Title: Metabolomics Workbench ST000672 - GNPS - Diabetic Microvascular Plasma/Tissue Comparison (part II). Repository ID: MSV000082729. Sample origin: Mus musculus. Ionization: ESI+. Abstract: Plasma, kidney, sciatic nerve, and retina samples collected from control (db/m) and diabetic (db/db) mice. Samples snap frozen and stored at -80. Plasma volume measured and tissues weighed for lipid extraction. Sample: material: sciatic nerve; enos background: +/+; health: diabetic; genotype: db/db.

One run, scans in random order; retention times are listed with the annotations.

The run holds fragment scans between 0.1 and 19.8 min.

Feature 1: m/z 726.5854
strong (>30%): 262.2539 [C18H32N+] 546.5247 [C36H68NO2+ (C6H12O6 lost)] 708.5757 [C42H78NO7+ (H2O lost)] 726.5854 [C42H80NO8+ precursor]
medium (5-30%): 528.5121 564.5324 [C36H70NO3+ (C6H10O5 lost)]
weak (<5%): 250.2539 264.2676 280.2647 516.5108 530.5264
Annotation: C42H80NO8+; most likely C42H79NO8 as [M+H]+. No structure assigned. Class: Sphingolipids. Elutes at 6.28 min.

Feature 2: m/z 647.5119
strong (>30%): 184.0736 [C5H15NO4P+] 647.5114 [C35H72N2O6P+ precursor]
weak (<5%): 257.1092 257.1692 292.2000
Annotation: Lipid: SM 30:1;O2 (C35H71N2O6P, [M+H]+). Elutes at 4.43 min.

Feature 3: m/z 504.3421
strong (>30%): 445.2678 [C21H43NaO6P+ (C3H9N lost)] 504.3417 [C24H52NNaO6P+ precursor]
medium (5-30%): 469.3577
weak (<5%): 104.1065 [C5H14NO+] 146.9814 [C2H5NaO4P+] 443.1969
Annotation: C24H52NNaO6P+; most likely C24H52NO6P as [M+Na]+. No structure assigned. Class: Glycerophospholipids. Elutes at 2.04 min.

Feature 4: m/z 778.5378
strong (>30%): 778.5372 [C44H77NO8P+ precursor]
medium (5-30%): 184.0728 [C5H15NO4P+] 718.4263 719.4882 [C41H70NO7P+•] 760.6288
weak (<5%): 86.0957 125.0024 413.2535 533.3535 595.4498 637.5711
Annotation: Fragments are those of a phosphatidylcholine. Mass fits PC 36:6, C44H76NO8P, as [M+H]+. Only the total of carbons and double bonds is known. Elutes at 5.22 min.

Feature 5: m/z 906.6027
strong (>30%): 629.5469 906.5950
medium (5-30%): 603.5288 889.5787 [C47H86O13P+ (NH3 lost)]
weak (<5%): 341.3011 601.5169 602.5231 664.6217 791.6629 809.6674 826.6683 888.5838
Annotation: Lipid: PI 38:3 (C47H85O13P, [M+NH4]+). Only the total of carbons and double bonds is known. Elutes at 6.00 min.

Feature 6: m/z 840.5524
strong (>30%): 655.5633 [C43H75O4+ (C6H4NO4P lost)] 699.5329 782.5673 840.5583 [C49H79NO8P+ precursor]
weak (<5%): 184.0725 [C5H15NO4P+]
Annotation: The ion is best explained as C49H79NO8P+. Elutes at 6.35 min.

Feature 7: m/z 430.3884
strong (>30%): 430.3868 [C25H52NO4+ precursor]
medium (5-30%): 174.1496 [C9H20NO2+] 297.2798 [C19H37O2+ (C6H15NO2 lost)]
weak (<5%): 59.0617 88.1134 98.0965 [C6H12N+] 102.1296 129.0559 156.1385 [C9H18NO+] 358.3147 384.3417 395.3408 412.3667 413.3621 [C25H49O4+ (NH3 lost)]
Annotation: Ion formula C25H52NO4+; adduct and structure open. Class: Fatty Acyls. Elutes at 4.19 min.

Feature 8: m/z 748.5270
strong (>30%): 748.5283 [C43H75NO7P+ precursor]
medium (5-30%): 361.2728 [C23H37O3+] 387.2874 388.2589 [C24H36O4+•] 605.5370 607.5016
weak (<5%): 184.0718 308.2946 [C20H38NO+] 309.2973 362.2445 [C18H37NO4P+] 484.2790 563.5344 604.5353 731.5686
Annotation: Ion formula C43H75NO7P+; adduct and structure open. Class: Glycerophospholipids. Elutes at 6.24 min.

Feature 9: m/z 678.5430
strong (>30%): 184.0728 [C5H15NO4P+] 481.4593 [C31H61O3+ (C6H16NO4P lost)] 678.5413 [C37H77NO7P+ precursor]
medium (5-30%): 285.2417 [C17H33O3+] 499.4735 [C31H63O4+ (C6H14NO3P lost)] 563.4930
weak (<5%): 85.1015 [C6H13+] 211.2013 257.2153 313.2691 379.2468 563.4639 563.5477 661.5061
Annotation: Level 3: PC O-29:0 | C37H76NO7P | [M+H]+. Elutes at 6.23 min.

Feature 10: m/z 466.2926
strong (>30%): 325.2736 [C20H37O3+ (C2H8NO4P lost)] 466.2903 [C22H45NO7P+ precursor]
medium (5-30%): 448.2613 448.3070
weak (<5%): 194.0947 [C7H17NO3P+] 431.2223 448.2821 [C22H43NO6P+ (H2O lost)]
Annotation: Level 3: LPE 17:1 | C22H44NO7P | [M+H]+. The chain is known only by its carbons and double bonds. Elutes at 1.48 min.

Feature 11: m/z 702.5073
strong (>30%): 184.0742 [C5H15NO4P+] 702.5043 [C38H73NO8P+ precursor]
medium (5-30%): 522.5271 [C34H68NO2+ (C4H5O6P lost)] 540.5291
weak (<5%): 124.9978 155.0130 185.0725 284.2914 419.2594 522.5516 604.5325
Annotation: [M+H]+ of PC 30:2, C38H72NO8P (rule-based lipid annotation). Sum composition; the individual chains are not resolved. Elutes at 5.06 min.

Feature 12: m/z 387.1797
strong (>30%): 105.0709 [C8H9+] 387.1801 [C22H27O6+ precursor]
medium (5-30%): 121.0655 [C8H9O+]
weak (<5%): 69.0352 77.0398 79.0562 93.0710 119.0506 129.0553 147.0652 267.1237 [C14H19O5+ (C8H8O lost)] 281.1037
Annotation: C22H27O6+; most likely C22H26O6 as [M+H]+. No structure assigned. Elutes at 0.60 min.
Candidates for C22H26O6 [M+H]+, with the chance of each: 51% Cc1ccc(C2OC3COC(c4ccc(C)cc4)OC3C(C(O)CO)O2)cc1; 5% Cc1ccc(C2OCC(C3OC(c4ccc(C)cc4)OC3C(O)CO)O2)cc1; 4% Cc1ccc(C2OCC(C(O)C(O)C3COC(c4ccc(C)cc4)O3)O2)cc1; 40% not listed

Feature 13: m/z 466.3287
strong (>30%): 294.3152 [C20H40N+ (C3H9O6P lost)] 466.3281 [C23H49NO6P+ precursor]
medium (5-30%): 312.3261 [C20H42NO+ (C3H7O5P lost)] 448.3174 [C23H47NO5P+ (H2O lost)]
weak (<5%): 155.0105 392.2912 [C20H43NO4P+ (C3H6O2 lost)] 423.2876 [C21H44O6P+ (C2H5N lost)]
Annotation: Ion formula C23H49NO6P+; adduct and structure open. Class: Glycerophospholipids. Elutes at 2.82 min.

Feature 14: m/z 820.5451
strong (>30%): 820.5465 [C46H79NO9P+ precursor]
medium (5-30%): 184.0719 385.2733 733.5515 [C44H78O6P+ (C2HNO3 lost)]
weak (<5%): 338.3029 603.5264 629.5468 635.5363 677.5428 707.5508 732.5537 740.6065 762.5917 817.9055
Annotation: Ion formula C46H79NO9P+; adduct and structure open. Class: Glycerophospholipids. Elutes at 6.04 min.

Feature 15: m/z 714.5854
strong (>30%): 264.2679 [C18H34N+] 534.5245 [C35H68NO2+ (C6H12O6 lost)] 696.5743 [C41H78NO7+ (H2O lost)]
medium (5-30%): 250.2531 [C17H32N+] 516.5125 [C35H66NO+ (C6H14O7 lost)] 599.5007 [C39H67O4+ (C2H13NO4 lost)]
weak (<5%): 282.2785 518.5209 552.5202 552.5488 573.5105 655.4613 697.4594
Annotation: Lipid: HexCer 18:1;O2/17:0 (C41H79NO8, [M+H]+). Elutes at 6.45 min.

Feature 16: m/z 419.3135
strong (>30%): 149.0235 [C8H5O3+] 419.3196 [C26H43O4+ precursor]
medium (5-30%): 71.0884 85.1021 [C6H13+] 127.1485 [C9H19+] 275.1651 [C17H23O3+ (C9H20O lost)]
weak (<5%): 57.0731 59.0636 71.0971 88.1130 121.0264 167.0349 [C8H7O4+] 293.1700 293.1879
Annotation: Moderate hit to Bis(3,5,5-trimethylhexyl) phthalate, CC(CCOC(=O)c1ccccc1C(=O)OCCC(C)CC(C)(C)C)CC(C)(C)C; C26H42O4 as [M+H]+. The formula is firmer than the structure. Elutes at 4.70 min.

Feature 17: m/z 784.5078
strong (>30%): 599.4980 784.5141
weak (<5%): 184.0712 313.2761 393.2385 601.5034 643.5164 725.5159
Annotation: Ion formula C42H75NO10P+; adduct and structure open. Class: Glycerophospholipids. Elutes at 5.23 min.

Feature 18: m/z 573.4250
strong (>30%): 443.3645 555.4198 [C31H59N2O4S+ (H2O lost)]
medium (5-30%): 366.3358 [C23H44NO2+] 573.4324 [C31H61N2O5S+ precursor]
weak (<5%): 131.0668 149.0733 295.3026 366.3665 513.1271 515.3430 556.3608
Annotation: C31H61N2O5S+; most likely C31H60N2O5S as [M+H]+. No structure assigned. Class: Fatty Acyls. Elutes at 4.95 min.
Candidates for C31H60N2O5S [M+H]+, with the chance of each: 21% CCCCCCCCCCCCCCCCCCCC(=O)SCCNC(=O)CCNC(=O)C(O)C(C)(C)CO (in silico); 79% not listed

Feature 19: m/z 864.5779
strong (>30%): 679.5626 864.5723 [C48H83NO10P+ precursor]
medium (5-30%): 806.5663 [C46H81NO8P+ (C2H2O2 lost)]
Annotation: [M+H]+ of PS 42:6, C48H82NO10P (rule-based lipid annotation). Elutes at 5.91 min.

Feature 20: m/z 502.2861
strong (>30%): 459.2470 [C21H41NaO7P+ (C2H5N lost)] 502.2885 [C23H46NNaO7P+ precursor]
medium (5-30%): 339.2899 [C21H39O3+ (C2H7NNaO4P lost)] 441.2367 [C21H39NaO6P+ (C2H7NO lost)]
weak (<5%): 195.0031 [C3H9NaO6P+] 379.2823 [C21H40NaO4+ (C2H6NO3P lost)] 443.2549
Annotation: Lipid LPE 18:1 (C23H46NO7P, [M+Na]+), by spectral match. The chain is known only by its carbons and double bonds. (lysophosphatidylethanolamine). Elutes at 1.82 min.

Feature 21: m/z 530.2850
strong (>30%): 389.2713 [C24H37O4+ (C2H8NO4P lost)] 530.2855 [C26H45NO8P+ precursor]
weak (<5%): 103.0393 119.0883 132.1376 157.0471 203.1746 244.0505 330.2749
Annotation: Ion formula C26H45NO8P+; adduct and structure open. Class: Glycerophospholipids. Elutes at 1.31 min.

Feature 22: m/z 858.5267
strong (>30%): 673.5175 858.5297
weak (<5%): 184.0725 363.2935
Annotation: [M+H]+ of PS 42:9, C48H76NO10P (rule-based lipid annotation). Only the total of carbons and double bonds is known. Elutes at 4.93 min.

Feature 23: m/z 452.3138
strong (>30%): 452.3124 [C22H47NO6P+ precursor]
medium (5-30%): 280.2993 [C19H38N+ (C3H9O6P lost)] 298.3113 [C19H40NO+ (C3H7O5P lost)] 434.3075
weak (<5%): 85.0295 [C4H5O2+] 142.0269 155.0117 198.0517 239.1508 337.2620 378.2814 435.2341 435.3509
Annotation: [M+H]+ of LPE O-17:1, C22H46NO6P. Elutes at 2.38 min.

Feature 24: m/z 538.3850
strong (>30%): 223.0640 281.0504 397.3702 [C25H49O3+ (C2H8NO4P lost)] 538.3877 [C27H57NO7P+ precursor]
medium (5-30%): 191.0028 207.0333 299.0581 520.3669 520.3913 521.1171
weak (<5%): 297.0771 297.1004 299.0764 497.2654
Annotation: Lipid: LPE 22:0 (C27H56NO7P, [M+H]+). Elutes at 4.36 min.

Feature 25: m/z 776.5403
strong (>30%): 591.5328 [C38H71O4+ (C3H8NO6P lost)] 776.5486 [C41H79NO10P+ precursor]
medium (5-30%): 184.0722 635.5010 [C35H72O7P+ (C6H7NO3 lost)]
Annotation: Fragments are those of a phosphatidylserine. Mass fits PS 35:1, C41H78NO10P, as [M+H]+. Sum composition; the individual chains are not resolved. Elutes at 6.04 min.

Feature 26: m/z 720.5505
strong (>30%): 577.5170 [C37H69O4+ (C2H10NO4P lost)] 720.5547 [C39H79NO8P+ precursor]
medium (5-30%): 184.0731 [C5H15NO4P+] 523.4690 703.5212
weak (<5%): 185.0758 285.2409 313.2738 605.5444
Annotation: Ion formula C39H79NO8P+; adduct and structure open. Class: Glycerophospholipids. Elutes at 6.19 min.
